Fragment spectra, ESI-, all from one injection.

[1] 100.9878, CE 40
strong (>30%): 72.9927 [C2HO3- (CO lost)]
medium (5-30%): 73.9961
Call: C3HO4-; most likely C3H2O4 as [M-H]-. No structure assigned. Estimated probability 0.93. tR 2.6 min.
Possible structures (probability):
  4-hydroxyoxetane-2,3-dione, O=C1OC(O)C1=O as [M-H]- (13%)
  2,3-Dioxopropanoic acid, O=CC(=O)C(=O)O as [M-H]- (9%)
  2,5,6-trioxatricyclo[2.1.1.01,4]hexan-3-ol, OC1OC23OC12O3 as [M-H]- (6%)
  formyl 2-oxoacetate, O=COC(=O)C=O as [M-H]- (4%)
  Tartronic acid, O=C(O)C(O)C(=O)O as [M-H-H2O]- (3%)
  none of these (65%)

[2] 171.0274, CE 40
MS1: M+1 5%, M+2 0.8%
strong (>30%): 103.0398 [C4H7O3- (CHNaO2 lost)]
medium (5-30%): 57.0338 [C3H5O-] 73.0289 [C3H5O2- (C2H3NaO3 lost)]
Call: C5H8NaO5-; most likely C4H8O3 as [M-H+HCOONa]-. No structure assigned. This ion alone may not settle the call. Estimated probability 0.93. tR 2.4 min.

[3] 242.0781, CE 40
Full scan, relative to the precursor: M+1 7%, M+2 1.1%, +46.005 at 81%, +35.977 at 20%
strong (>30%): 109.0406 [C5H5N2O-] 152.0470 [C6H6N3O2- (C3H6O3 lost)] 242.0779 [precursor]
medium (5-30%): 82.0299 [C4H4NO-] 85.0289 [C4H5O2-] 116.9474 118.9661 124.0407 [C6H6NO2-] 125.0233 [C4H3N3O2-•] 126.0309 [C4H4N3O2-] 146.9610 170.9210 174.9567 194.0586 203.8583
Call: C9H12N3O5-; most likely C9H13N3O5 as [M-H]-. No structure assigned. Class: Pyrimidine nucleosides. Estimated probability 1.00. tR 2.4 min.
Possible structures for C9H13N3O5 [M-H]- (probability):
  Nc1cn(C2CC(O)C(CO)O2)c(=O)[nH]c1=O (21%)
  none of these (79%)

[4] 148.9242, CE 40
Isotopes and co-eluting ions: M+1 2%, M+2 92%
strong (>30%): 78.9185 [Br- (C3H2O2 lost)]
medium (5-30%): 76.9695 148.9248 [precursor]
weak (<5%): 59.0131 76.9586 88.9876 94.9801 94.9930
Call: C3H2BrO2-; most likely C3H3BrO2 as [M-H]-. No structure assigned. Estimated probability 0.98. tR 2.7 min.
Possible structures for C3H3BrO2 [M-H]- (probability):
  2-bromo-3-hydroxyprop-2-enal, O=CC(Br)=CO (12%)
  3-bromo-2E-acrylic acid, O=C(O)C=CBr (10%)
  2-oxopropanoyl bromide, CC(=O)C(=O)Br (6%)
  none of these (72%)

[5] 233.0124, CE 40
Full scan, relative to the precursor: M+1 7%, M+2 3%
strong (>30%): 135.0454 [C8H7O2- (H2O4S lost)]
medium (5-30%): 103.9202 107.0500 [C7H7O-] 233.0129 [precursor]
weak (<5%): 79.9569 93.0345 96.9598 106.0423 106.9439 114.9847 123.0456 153.0563 160.9185 172.9915
Call: C8H9O6S-; most likely C8H10O6S as [M-H]-. No structure assigned. Class: Organic sulfuric acids and derivatives. Estimated probability 1.00. tR 2.5 min.
Possible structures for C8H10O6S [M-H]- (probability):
  O=S(=O)(O)Oc1ccc(C(O)CO)cc1 (in silico) (19%)
  none of these (81%)

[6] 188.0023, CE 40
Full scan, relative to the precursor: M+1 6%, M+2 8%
strong (>30%): 79.9570 108.0455 [C6H6NO- (SO3 lost)] 188.0026 [precursor]
medium (5-30%): 90.9485 144.9230
weak (<5%): 87.9251 88.9876 [C2HO4- (C4H5NS lost)] 103.9200 107.0374 132.9174
Call: C6H6NO4S-; most likely C6H7NO4S as [M-H]-. No structure assigned. Estimated probability 1.00. tR 2.6 min.
Possible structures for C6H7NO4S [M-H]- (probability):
  (3-aminophenyl) hydrogen sulfate, Nc1cccc(OS(=O)(=O)O)c1 (4%)
  4-aminophenyl hydrogen sulfate, Nc1ccc(OS(=O)(=O)O)cc1 (4%)
  2-Aminophenyl sulfate, Nc1ccccc1OS(=O)(=O)O (4%)
  none of these (88%)

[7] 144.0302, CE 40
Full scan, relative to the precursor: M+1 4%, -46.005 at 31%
strong (>30%): 72.0086 [C2H2NO2- (C3H4O2 lost)] 100.0036 [C3H2NO3- (C2H4O lost)]
medium (5-30%): 86.0243 [C3H4NO2- (C2H2O2 lost)] 144.0299 [precursor]
weak (<5%): 87.9254 110.1064 123.9469 124.9038
Call: The ion is C5H6NO4-. Class: Carboxylic acids and derivatives. Estimated probability 0.99. tR 2.5 min.

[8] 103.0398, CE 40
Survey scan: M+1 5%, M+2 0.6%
strong (>30%): 57.0338 [C3H5O- (CH2O2 lost)] 73.0289 [C3H5O2- (CH2O lost)] 103.0399 [precursor]
weak (<5%): 85.0292 101.0243
Call: The ion is C4H7O3-. Estimated probability 1.00. tR 2.3 min.

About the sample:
Organism: Canis lupus familiaris
Acquired on: Thermo Q Exactive Orbitrap
Preparation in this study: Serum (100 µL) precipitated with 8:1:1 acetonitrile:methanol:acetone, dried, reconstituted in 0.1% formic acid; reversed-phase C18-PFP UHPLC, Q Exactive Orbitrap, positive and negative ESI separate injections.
Material: serum
This injection: chromatography: Reversed phase; ACE Excel 2 C18-PFP (100 x 2.1mm, 2um)
Data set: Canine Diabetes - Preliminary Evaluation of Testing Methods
